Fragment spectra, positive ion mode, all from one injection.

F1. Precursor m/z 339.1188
  96.0442|33 (C5H6NO+)
  147.0808|36 (C10H11O+)
  174.0911|43 (C11H12NO+)
  231.1129|39 (C13H15N2O2+)
  232.0966|69 (C13H14NO3+)
  248.0934|32
  259.1073|47 (C14H15N2O3+ (CH4O4 lost))
  261.0889|35
  275.1037|102 (C14H15N2O4+ (CH2O2 + H2O lost))
  276.0864|55 (C14H14NO5+ (CH5NO2 lost))
  277.0868|36
  277.1188|106 (C14H17N2O4+ (CH2O3 lost))
  279.0971|67 (C13H15N2O5+ (C2H4O2 lost))
  293.1130|154 (C14H17N2O5+ (CH2O2 lost))
  293.1467|36
  294.0983|51 (C14H16NO6+ (CH3NO lost))
  295.1307|44
  295.2132|38
  303.0636|33
  303.0969|141 (C15H15N2O5+ (2 H2O lost))
  303.1308|35
  304.0820|36 (C15H14NO6+ (H2O + NH3 lost))
  321.0703|63
  321.1080|532 (C15H17N2O6+ (H2O lost))
  321.1460|115
  322.0951|124
  322.1379|36
  339.1186|999 (C15H19N2O7+ precursor)
Interpretation: Ion C15H19N2O7+, likely [M+H]+ of C15H18N2O7; structure open. It comes off at 77 s.

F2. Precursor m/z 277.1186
  95.0730|20
  109.0652|9 (C7H9O+)
  111.0432|9 (C6H7O2+)
  112.0756|10 (C6H10NO+)
  124.0759|11 (C7H10NO+)
  125.0596|11 (C7H9O2+)
  138.0542|11 (C7H8NO2+)
  182.0445|13 (C8H8NO4+ (C6H9N lost))
  186.0914|11 (C12H12NO+ (C2H5NO3 lost))
  188.1068|11 (C12H14NO+ (C2H3NO3 lost))
  196.0613|27 (C9H10NO4+ (C5H7N lost))
  202.0858|14 (C12H12NO2+ (C2H5NO2 lost))
  213.1028|17 (C13H13N2O+ (CH2O2 + H2O lost))
  214.0871|13 (C13H12NO2+ (CH5NO2 lost))
  215.1180|21 (C13H15N2O+ (CH2O3 lost))
  216.1020|16 (C13H14NO2+ (CH3NO2 lost))
  218.1184|13 (C13H16NO2+ (CHNO2 lost))
  230.0815|24 (C13H12NO3+ (CH5NO lost))
  231.1134|52 (C13H15N2O2+ (CH2O2 lost))
  232.1149|9
  232.1339|21
  233.1285|59 (C13H17N2O2+ (CO2 lost))
  233.1650|13
  249.1239|9 (C13H17N2O3+ (CO lost))
  259.0773|11
  259.1079|169 (C14H15N2O3+ (H2O lost))
  260.1290|42
  277.1197|999 (C14H17N2O4+ precursor)
Interpretation: The ion is C14H17N2O4+. It comes off at 80 s.

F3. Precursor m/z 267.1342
  123.0806|13
  135.0914|11
  161.1079|10
  175.1234|13 (C11H15N2+ (C2H4O4 lost))
  178.0859|9
  179.0822|10
  181.0969|9
  189.1018|15 (C11H13N2O+ (C2H6O3 lost))
  193.0976|10
  203.1178|43 (C12H15N2O+ (CH2O2 + H2O lost))
  205.0965|10
  205.1335|13 (C12H17N2O+ (CH2O3 lost))
  207.0767|14 (C10H11N2O3+ (C3H8O lost))
  208.0606|12
  217.0969|12
  221.0921|20 (C11H13N2O3+ (C2H6O lost))
  221.1287|37 (C12H17N2O2+ (CH2O2 lost))
  223.1075|19 (C11H15N2O3+ (C2H4O lost))
  231.0787|22
  231.1132|74 (C13H15N2O2+ (2 H2O lost))
  235.1078|19 (C12H15N2O3+ (CH4O lost))
  249.0027|20
  249.0517|9
  249.0869|68
  249.1235|317 (C13H17N2O3+ (H2O lost))
  250.0717|14
  250.1088|18
  267.1348|999 (C13H19N2O4+ precursor)
Interpretation: The ion is C13H19N2O4+. It comes off at 86 s.

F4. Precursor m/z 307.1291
  83.0492|11 (C5H7O+)
  110.0604|11 (C6H8NO+)
  111.0441|16 (C6H7O2+)
  130.0863|11 (C6H12NO2+)
  152.0706|15 (C8H10NO2+)
  173.0957|10 (C12H13O+)
  177.1025|13 (C10H13N2O+)
  184.1109|12
  202.1076|25 (C9H16NO4+)
  203.1189|10 (C12H15N2O+)
  205.0971|12 (C11H13N2O2+)
  218.0811|10 (C12H12NO3+ (C3H7NO2 lost))
  243.1123|20 (C14H15N2O2+ (CH2O2 + H2O lost))
  244.1185|21
  245.1287|50 (C14H17N2O2+ (CH2O3 lost))
  247.0714|10 (C12H11N2O4+ (C3H8O lost))
  247.1079|21 (C13H15N2O3+ (C2H4O2 lost))
  261.0863|24 (C13H13N2O4+ (C2H6O lost))
  261.1237|31 (C14H17N2O3+ (CH2O2 lost))
  262.1085|12 (C14H16NO4+ (CH3NO lost))
  263.1404|23
  271.1076|29 (C15H15N2O3+ (2 H2O lost))
  272.0908|10 (C15H14NO4+ (H2O + NH3 lost))
  289.0820|38
  289.1185|168 (C15H17N2O4+ (H2O lost))
  289.1532|16
  290.1034|23 (C15H16NO5+ (NH3 lost))
  307.1295|999 (C15H19N2O5+ precursor)
Interpretation: The ion is C15H19N2O5+. It comes off at 89 s.

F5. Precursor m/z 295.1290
  113.0345|17 (C4H5N2O2+)
  123.0799|15
  124.0757|15 (C7H10NO+)
  137.0601|15 (C8H9O2+)
  140.0705|19 (C7H10NO2+)
  163.0866|24 (C9H11N2O+)
  180.1021|19 (C10H14NO2+)
  205.0981|17 (C11H13N2O2+ (C3H6O3 lost))
  215.1177|23 (C13H15N2O+ (CH4O4 lost))
  216.1023|16 (C13H14NO2+ (CH5NO3 lost))
  231.1132|32 (C13H15N2O2+ (CH2O2 + H2O lost))
  232.0968|19 (C13H14NO3+ (CH5NO2 lost))
  233.0923|32 (C12H13N2O3+ (C2H6O2 lost))
  233.1288|31 (C13H17N2O2+ (CH2O3 lost))
  235.1081|21 (C12H15N2O3+ (C2H4O2 lost))
  249.0901|45
  249.1243|77 (C13H17N2O3+ (CH2O2 lost))
  250.1086|21
  251.1029|32 (C12H15N2O4+ (C2H4O lost))
  251.1397|31 (C13H19N2O3+ (CO2 lost))
  259.1076|45 (C14H15N2O3+ (2 H2O lost))
  260.0924|22 (C14H14NO4+ (H2O + NH3 lost))
  263.1021|21 (C13H15N2O4+ (CH4O lost))
  277.0830|85
  277.1186|246 (C14H17N2O4+ (H2O lost))
  277.1512|15
  278.1038|43
  295.1300|999 (C14H19N2O5+ precursor)
Interpretation: The ion is C14H19N2O5+. It comes off at 92 s.

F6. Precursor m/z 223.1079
  95.0493|12
  96.0808|37 (C6H10N+)
  99.0441|12
  119.0854|12
  135.0915|22 (C8H11N2+ (C3H4O3 lost))
  136.0757|29 (C8H10NO+ (C3H5NO2 lost))
  149.0237|12
  151.0866|38 (C8H11N2O+ (C3H4O2 lost))
  161.0712|30 (C9H9N2O+ (C2H6O2 lost))
  161.1069|27 (C10H13N2+ (CH2O3 lost))
  163.0863|36 (C9H11N2O+ (C2H4O2 lost))
  164.0705|15
  176.9803|12
  177.0179|16
  177.0675|12
  177.1030|56 (C10H13N2O+ (CH2O2 lost))
  178.0860|21 (C10H12NO2+ (CH3NO lost))
  179.0815|116 (C9H11N2O2+ (C2H4O lost))
  179.1169|31
  187.0871|48 (C11H11N2O+ (2 H2O lost))
  195.0757|16 (C9H11N2O3+ (C2H4 lost))
  205.0132|21
  205.0611|34
  205.0973|378 (C11H13N2O2+ (H2O lost))
  205.1339|40
  206.0805|22 (C11H12NO3+ (NH3 lost))
  206.1174|18
  223.1078|999 (C11H15N2O3+ precursor)
Interpretation: The ion is C11H15N2O3+. It comes off at 96 s.

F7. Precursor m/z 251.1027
  128.0708|5
  136.0216|8
  138.0549|8
  146.0965|8
  159.0808|7
  161.1074|51 (C10H13N2+ (C2H2O4 lost))
  162.0914|6
  174.0768|7
  179.1178|6
  187.0867|10 (C11H11N2O+ (CH2O2 + H2O lost))
  189.1023|60 (C11H13N2O+ (CH2O3 lost))
  190.0858|18 (C11H12NO2+ (CH3NO2 lost))
  191.0819|7
  205.0982|22 (C11H13N2O2+ (CH2O2 lost))
  205.1341|7
  206.0812|6
  206.1186|7
  207.1128|43 (C11H15N2O2+ (CO2 lost))
  207.1482|5
  215.0450|10
  215.0821|29 (C12H11N2O2+ (2 H2O lost))
  223.1082|8
  233.0549|14
  233.0923|213 (C12H13N2O3+ (H2O lost))
  233.1274|42
  234.0763|9 (C12H12NO4+ (NH3 lost))
  234.1130|8
  251.1029|999 (C12H15N2O4+ precursor)
Interpretation: The ion is C12H15N2O4+. It comes off at 97 s.

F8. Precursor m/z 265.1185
  83.0493|12 (C5H7O+)
  111.0441|10
  173.0003|10
  173.1077|33 (C11H13N2+ (C2H4O4 lost))
  174.0785|24
  174.1150|33 (C11H14N2+•)
  175.0869|17 (C10H11N2O+ (C3H6O3 lost))
  175.1232|24 (C11H15N2+ (C2H2O4 lost))
  177.1023|13 (C10H13N2O+ (C3H4O3 lost))
  187.0870|18 (C11H11N2O+ (C2H6O3 lost))
  188.0940|12
  191.1181|53 (C11H15N2O+ (C2H2O3 lost))
  201.1026|29 (C12H13N2O+ (CH2O2 + H2O lost))
  203.0818|12 (C11H11N2O2+ (C2H6O2 lost))
  203.1174|39 (C12H15N2O+ (CH2O3 lost))
  204.1018|10
  205.0970|12 (C11H13N2O2+ (C2H4O2 lost))
  219.1134|119 (C12H15N2O2+ (CH2O2 lost))
  221.0919|9
  221.1282|22 (C12H17N2O2+ (CO2 lost))
  229.0972|55 (C13H13N2O2+ (2 H2O lost))
  233.0216|11
  237.1235|37 (C12H17N2O3+ (CO lost))
  247.0718|26
  247.1079|270 (C13H15N2O3+ (H2O lost))
  247.1441|18
  248.0917|19 (C13H14NO4+ (NH3 lost))
  265.1193|999 (C13H17N2O4+ precursor)
Interpretation: The ion is C13H17N2O4+. It comes off at 99 s.

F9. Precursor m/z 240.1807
  89.0598|466 (C4H9O2+)
  107.0703|52 (C4H11O3+)
  133.0859|290
  150.0907|22
  151.0966|55 (C6H15O4+ (C4H11NO lost))
  177.1121|69 (C8H17O4+ (C2H9NO lost))
  180.1378|28
  194.0809|34
  195.1228|999 (C8H19O5+ (C2H7N lost))
  222.0763|82
  222.1096|30
  222.1483|47
Interpretation: Ion C10H26NO5+, likely [M+NH4]+ of C10H22O5; structure open. Likely class: Organooxygen compounds. It comes off at 100 s.
Structure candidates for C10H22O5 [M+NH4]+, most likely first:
  3,6,9,12-Tetraoxatetradecan-1-ol, CCOCCOCCOCCOCCO: 43%
  other: 57%

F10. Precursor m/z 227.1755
  83.0857|46 (C6H11+)
  84.0445|99 (C4H6NO+)
  93.0700|21
  95.0493|22
  100.1121|999 (C6H14N+)
  116.0706|195 (C5H10NO2+)
  123.0804|31
  128.0708|86 (C6H10NO2+ (C6H13N lost))
  139.0864|25
  140.0706|21
  167.0700|23
  168.0656|23
  181.0981|51
  182.0814|25
  209.0565|21
  209.0936|68
  209.1298|32
  209.1649|340 (C12H21N2O+ (H2O lost))
  227.1759|507 (C12H23N2O2+ precursor)
Interpretation: Tentative composition C12H23N2O2+. It comes off at 103 s.

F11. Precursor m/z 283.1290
  85.0761|30 (C4H9N2+)
  100.0758|78 (C5H10NO+)
  124.0758|29 (C7H10NO+)
  127.0866|82 (C6H11N2O+)
  141.1021|55 (C7H13N2O+)
  147.0801|27 (C10H11O+)
  176.1068|27 (C11H14NO+)
  184.1444|39
  191.0699|30 (C11H11O3+ (C2H8N2O2 lost))
  195.0773|78 (C9H11N2O3+ (C4H8O2 lost))
  215.0812|28 (C12H11N2O2+ (CH8O3 lost))
  219.1139|35 (C12H15N2O2+ (CH2O2 + H2O lost))
  220.0969|34 (C12H14NO3+ (CH5NO2 lost))
  221.1292|62 (C12H17N2O2+ (CH2O3 lost))
  229.0986|63
  233.0922|75 (C12H13N2O3+ (CH6O2 lost))
  237.0872|32 (C11H13N2O4+ (C2H6O lost))
  237.1245|91 (C12H17N2O3+ (CH2O2 lost))
  238.1078|34 (C12H16NO4+ (CH3NO lost))
  239.1036|59 (C11H15N2O4+ (C2H4O lost))
  247.1091|131
  248.0925|43 (C13H14NO4+ (H2O + NH3 lost))
  251.1020|56 (C12H15N2O4+ (CH4O lost))
  265.0829|79
  265.1186|294 (C13H17N2O4+ (H2O lost))
  265.1548|48
  266.1028|73 (C13H16NO5+ (NH3 lost))
  283.1292|999 (C13H19N2O5+ precursor)
Interpretation: The ion is C13H19N2O5+. It comes off at 108 s.

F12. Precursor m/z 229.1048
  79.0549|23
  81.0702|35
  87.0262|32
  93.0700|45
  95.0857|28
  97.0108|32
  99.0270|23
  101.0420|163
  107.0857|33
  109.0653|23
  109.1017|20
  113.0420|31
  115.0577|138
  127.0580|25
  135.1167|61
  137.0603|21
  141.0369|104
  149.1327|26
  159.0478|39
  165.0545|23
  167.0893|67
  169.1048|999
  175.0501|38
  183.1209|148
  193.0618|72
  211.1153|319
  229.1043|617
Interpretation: Not annotated. It comes off at 109 s.

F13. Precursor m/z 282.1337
  80.0498|20 (C5H6N+)
  126.0549|26 (C6H8NO2+)
  131.0854|24 (C10H11+)
  132.0808|21 (C9H10N+)
  149.0962|77 (C10H13O+)
  151.0752|70 (C9H11O2+)
  160.0757|26 (C10H10NO+)
  164.0704|20 (C9H10NO2+)
  170.0814|68 (C8H12NO3+)
  178.0862|118 (C10H12NO2+)
  190.0864|19 (C11H12NO2+ (C3H8O3 lost))
  191.1064|43 (C12H15O2+ (C2H5NO3 lost))
  194.1177|83 (C11H16NO2+ (C3H4O3 lost))
  218.0810|35 (C12H12NO3+ (C2H8O2 lost))
  218.1172|37 (C13H16NO2+ (CH2O2 + H2O lost))
  222.1112|38
  222.1493|20
  224.0919|103 (C11H14NO4+ (C3H6O lost))
  236.0900|36
  236.1282|226 (C13H18NO3+ (CH2O2 lost))
  240.1224|45 (C12H18NO4+ (C2H2O lost))
  246.0761|26
  246.1316|26
  264.0873|71
  264.1237|84 (C14H18NO4+ (H2O lost))
  264.1605|32
  265.1183|36
  282.1345|999 (C14H20NO5+ precursor)
Interpretation: Ion C14H20NO5+, likely [M+H]+ of C14H19NO5; structure open. It comes off at 113 s.
Structure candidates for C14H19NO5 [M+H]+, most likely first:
  CC(=O)C=CC=C(C)C1CNC(C(=O)O)C1CC(=O)O (in silico): 22%
  other: 78%

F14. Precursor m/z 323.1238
  122.0600|21 (C7H8NO+)
  124.0759|10 (C7H10NO+)
  151.0631|46 (C8H9NO2+•)
  161.1079|22 (C10H13N2+)
  164.0705|12 (C9H10NO2+)
  216.1015|12 (C13H14NO2+)
  217.1346|26 (C13H17N2O+)
  218.1178|10 (C13H16NO2+)
  233.1289|25 (C13H17N2O2+ (C2H2O4 lost))
  235.0707|13 (C11H11N2O4+ (C4H8O2 lost))
  243.1134|37 (C14H15N2O2+ (CH4O4 lost))
  259.1069|26 (C14H15N2O3+ (CH2O2 + H2O lost))
  260.0917|15 (C14H14NO4+ (CH5NO2 lost))
  261.1235|140 (C14H17N2O3+ (CH2O3 lost))
  263.1027|30 (C13H15N2O4+ (C2H4O2 lost))
  277.0822|11 (C13H13N2O5+ (C2H6O lost))
  277.1180|49 (C14H17N2O4+ (CH2O2 lost))
  277.9675|42
  278.1029|11 (C14H16NO5+ (CH3NO lost))
  279.1343|23 (C14H19N2O4+ (CO2 lost))
  287.1019|45 (C15H15N2O4+ (2 H2O lost))
  287.1373|11
  291.0972|11 (C14H15N2O5+ (CH4O lost))
  305.0779|11
  305.1133|220 (C15H17N2O5+ (H2O lost))
  305.1487|29
  306.0962|28 (C15H16NO6+ (NH3 lost))
  323.1240|999 (C15H19N2O6+ precursor)
Interpretation: The ion is C15H19N2O6+. It comes off at 114 s.

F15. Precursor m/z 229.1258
  79.0544|10
  81.0699|14 (C6H9+)
  84.0809|10
  87.0264|12 (C4H7S+)
  93.0699|23 (C7H9+)
  95.0492|11
  101.0420|57 (C5H9S+)
  107.0854|14 (C8H11+)
  109.0646|15 (C7H9O+)
  112.0755|11
  113.0419|12 (C6H9S+)
  115.0578|38 (C6H11S+)
  123.0439|10
  135.1170|19 (C10H15+ (C2H6O2S lost))
  137.0597|12
  141.0368|29 (C7H9OS+ (C5H12O lost))
  147.0804|11
  159.0473|14 (C7H11O2S+ (C5H10 lost))
  165.0545|14
  165.0905|13 (C10H13O2+ (C2H8S lost))
  167.0896|21 (C10H15S+ (C2H6O2 lost))
  169.1048|291 (C10H17S+ (C2H4O2 lost))
  183.1214|52
  193.0615|16
  211.0621|21
  211.1149|91 (C12H19OS+ (H2O lost))
  212.0913|13
  229.1256|999 (C12H21O2S+ precursor)
Interpretation: The ion is C12H21O2S+. It comes off at 114 s.

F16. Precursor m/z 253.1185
  81.0700|16 (C6H9+)
  105.0701|18 (C8H9+)
  119.0855|21 (C9H11+)
  124.0757|24 (C7H10NO+)
  125.0601|14 (C7H9O2+)
  136.0761|18 (C8H10NO+)
  138.0915|25 (C8H12NO+)
  147.0804|15 (C10H11O+)
  162.0914|16 (C10H12NO+ (C2H5NO3 lost))
  164.0709|20 (C9H10NO2+ (C3H7NO2 lost))
  186.0843|22
  189.0185|15
  189.1034|37
  190.0865|20 (C11H12NO2+ (CH5NO2 lost))
  191.1179|22 (C11H15N2O+ (CH2O3 lost))
  192.1019|19 (C11H14NO2+ (CH3NO2 lost))
  193.0979|24 (C10H13N2O2+ (C2H4O2 lost))
  207.1125|48 (C11H15N2O2+ (CH2O2 lost))
  208.0970|23 (C11H14NO3+ (CH3NO lost))
  209.1286|16 (C11H17N2O2+ (CO2 lost))
  211.1082|19 (C10H15N2O3+ (C2H2O lost))
  217.0979|148 (C12H13N2O2+ (2 H2O lost))
  218.0821|18 (C12H12NO3+ (H2O + NH3 lost))
  235.0715|33
  235.1081|358 (C12H15N2O3+ (H2O lost))
  235.1437|72
  236.0905|41
  253.1188|999 (C12H17N2O4+ precursor)
Interpretation: Ion C12H17N2O4+, likely [M+H]+ of C12H16N2O4; structure open. It comes off at 116 s.

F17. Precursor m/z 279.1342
  124.0759|13 (C7H10NO+)
  124.1120|11 (C8H14N+)
  135.0802|10 (C9H11O+)
  145.1014|11 (C11H13+)
  151.0865|12 (C8H11N2O+)
  152.0667|16
  162.0915|33 (C10H12NO+)
  179.0816|12 (C9H11N2O2+)
  205.0977|10 (C11H13N2O2+ (C3H6O2 lost))
  216.0650|9 (C12H10NO3+ (C2H9NO lost))
  216.1021|19 (C13H14NO2+ (CH5NO2 lost))
  217.1335|19 (C13H17N2O+ (CH2O3 lost))
  219.1136|16 (C12H15N2O2+ (C2H4O2 lost))
  233.0924|22 (C12H13N2O3+ (C2H6O lost))
  233.1302|29
  234.1136|13
  235.1085|23 (C12H15N2O3+ (C2H4O lost))
  235.1443|21 (C13H19N2O2+ (CO2 lost))
  243.1135|14 (C14H15N2O2+ (2 H2O lost))
  244.0961|10 (C14H14NO3+ (H2O + NH3 lost))
  247.1083|11 (C13H15N2O3+ (CH4O lost))
  251.1036|14 (C12H15N2O4+ (C2H4 lost))
  261.0876|45
  261.1237|132 (C14H17N2O3+ (H2O lost))
  261.1561|10
  261.1617|12
  262.1074|18 (C14H16NO4+ (NH3 lost))
  279.1353|999 (C14H19N2O4+ precursor)
Interpretation: The ion is C14H19N2O4+. It comes off at 116 s.

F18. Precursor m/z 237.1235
  119.0857|11
  120.0807|38 (C8H10N+)
  124.0395|15 (C6H6NO2+)
  146.0602|13 (C9H8NO+ (C3H9NO2 lost))
  147.0914|29 (C9H11N2+ (C3H6O3 lost))
  151.0868|31 (C8H11N2O+ (C4H6O2 lost))
  164.0707|12
  165.0658|15 (C8H9N2O2+ (C4H8O lost))
  173.1076|12 (C11H13N2+ (CH2O2 + H2O lost))
  174.0915|12 (C11H12NO+ (CH5NO2 lost))
  175.0871|22 (C10H11N2O+ (C2H6O2 lost))
  175.1229|31 (C11H15N2+ (CH2O3 lost))
  176.0706|13 (C10H10NO2+ (C2H7NO lost))
  176.1073|15 (C11H14NO+ (CH3NO2 lost))
  177.1024|24 (C10H13N2O+ (C2H4O2 lost))
  191.0822|12
  191.1190|34
  192.1019|15 (C11H14NO2+ (CH3NO lost))
  193.0977|23 (C10H13N2O2+ (C2H4O lost))
  193.1333|10
  195.0760|12
  201.0659|17
  201.1030|25 (C12H13N2O+ (2 H2O lost))
  205.0609|18
  219.0792|81
  219.1132|307 (C12H15N2O2+ (H2O lost))
  220.0968|17 (C12H14NO3+ (NH3 lost))
  237.1239|999 (C12H17N2O3+ precursor)
Interpretation: Tentative composition C12H17N2O3+. It comes off at 117 s.

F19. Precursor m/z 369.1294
  140.0705|66 (C7H10NO2+)
  189.0908|58 (C12H13O2+)
  229.0961|64
  241.0867|54 (C15H13O3+)
  259.0983|77
  261.1218|72
  262.1076|53 (C14H16NO4+)
  273.0858|76
  275.1025|102 (C14H15N2O4+ (C2H6O4 lost))
  287.0950|85
  289.1172|54
  291.0974|105 (C14H15N2O5+ (C2H6O3 lost))
  305.1095|168
  306.0981|69 (C15H16NO6+ (CH5NO2 lost))
  307.1301|114 (C15H19N2O5+ (CH2O3 lost))
  309.1071|70 (C14H17N2O6+ (C2H4O2 lost))
  315.0927|63
  319.0928|169 (C15H15N2O6+ (CH6O2 lost))
  323.0776|63
  323.1221|156
  333.1059|255
  334.0937|75
  337.1028|102 (C15H17N2O7+ (CH4O lost))
  351.0801|61
  351.1188|999 (C16H19N2O7+ (H2O lost))
  351.1572|98
  352.1010|173
  369.1284|990 (C16H21N2O8+ precursor)
Interpretation: The ion is C16H21N2O8+. It comes off at 118 s.

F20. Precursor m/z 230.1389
  81.0700|10
  93.0699|12
  98.0600|12
  107.0856|14
  112.0756|11
  124.0756|15
  138.0913|12
  140.0707|12
  142.0859|12
  152.0709|16
  152.1071|482 (C9H14NO+ (C2H6O3 lost))
  153.0542|11
  156.1019|31 (C8H14NO2+ (C3H6O2 lost))
  166.0861|19
  167.0701|16
  170.0815|30 (C8H12NO3+ (C3H8O lost))
  170.1178|392 (C9H16NO2+ (C2H4O2 lost))
  177.0908|13
  184.0959|11
  186.1032|23
  188.0917|14
  194.0806|19
  194.1176|105 (C11H16NO2+ (2 H2O lost))
  195.0659|10
  212.0916|35
  212.1260|28
  213.0767|24
  230.1385|999 (C11H20NO4+ precursor)
Interpretation: Ion C11H20NO4+, likely [M+H]+ of C11H19NO4; structure open. It comes off at 121 s.

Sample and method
Source given for the study: environmental samples
MS platform: Q Exactive
Material: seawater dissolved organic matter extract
Setting: dark incubation experiment
Extract: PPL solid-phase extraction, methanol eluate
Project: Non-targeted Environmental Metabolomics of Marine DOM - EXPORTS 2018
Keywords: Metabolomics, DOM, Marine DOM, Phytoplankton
